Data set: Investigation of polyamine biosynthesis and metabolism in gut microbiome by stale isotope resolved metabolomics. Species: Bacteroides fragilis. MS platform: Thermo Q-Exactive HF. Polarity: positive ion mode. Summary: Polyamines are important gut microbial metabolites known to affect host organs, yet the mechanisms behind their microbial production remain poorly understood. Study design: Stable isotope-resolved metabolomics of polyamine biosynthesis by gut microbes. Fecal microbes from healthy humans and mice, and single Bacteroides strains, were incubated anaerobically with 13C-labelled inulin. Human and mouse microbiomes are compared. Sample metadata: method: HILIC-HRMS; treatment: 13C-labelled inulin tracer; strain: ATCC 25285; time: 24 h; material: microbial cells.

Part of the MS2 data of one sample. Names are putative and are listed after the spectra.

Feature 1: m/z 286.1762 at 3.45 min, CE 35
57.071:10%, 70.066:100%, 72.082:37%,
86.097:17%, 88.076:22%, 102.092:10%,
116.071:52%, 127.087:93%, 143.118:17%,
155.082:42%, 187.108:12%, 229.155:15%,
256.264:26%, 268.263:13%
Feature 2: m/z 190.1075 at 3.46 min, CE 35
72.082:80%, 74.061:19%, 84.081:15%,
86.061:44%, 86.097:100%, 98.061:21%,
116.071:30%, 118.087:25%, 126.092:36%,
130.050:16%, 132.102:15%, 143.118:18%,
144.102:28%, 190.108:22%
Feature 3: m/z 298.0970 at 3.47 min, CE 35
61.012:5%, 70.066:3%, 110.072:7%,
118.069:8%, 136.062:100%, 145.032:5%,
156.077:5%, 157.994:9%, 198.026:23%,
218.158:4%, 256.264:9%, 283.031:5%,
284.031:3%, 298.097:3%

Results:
1 (286.1762): Likely formula C13H23N3O4 ([M+H]+, ion C13H24N3O4+).
Peak assignments: 57.071 = C4H9+; 70.066 = C4H8N+; 72.082 = C4H10N+; 86.097 = C5H12N+; 88.076 = C4H10NO+; 102.092 = C5H12NO+; 116.071 = C5H10NO2+; 127.087 = C6H11N2O+; 143.118 = C7H15N2O+; 155.082 = C7H11N2O2+; 187.108 = C8H15N2O3+; 229.155 = C11H21N2O3+
2 (190.1075): Composition C8H16NO4+; not identified further. Likely class: Carboxylic acids and derivatives.
Peak assignments: 72.082 = C4H10N+; 74.061 = C3H8NO+; 84.081 = C5H10N+; 86.061 = C4H8NO+; 86.097 = C5H12N+; 98.061 = C5H8NO+; 116.071 = C5H10NO2+; 118.087 = C5H12NO2+; 126.092 = C7H12NO+; 130.050 = C5H8NO3+; 132.102 = C6H14NO2+; 144.102 = C7H14NO2+; 190.108 = C8H16NO4+ (precursor)
3 (298.0970): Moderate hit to 5'-methylthioadenosine, CSCC1OC(n2cnc3c(N)ncnc32)C(O)C1O; C11H15N5O3S as [M+H]+. The formula is firmer than the structure. Compound class: 5-deoxyribonucleosides.
Peak assignments: 61.012 = C2H5S+; 136.062 = C5H6N5+; 145.032 = C6H9O2S+; 298.097 = C11H16N5O3S+ (precursor)
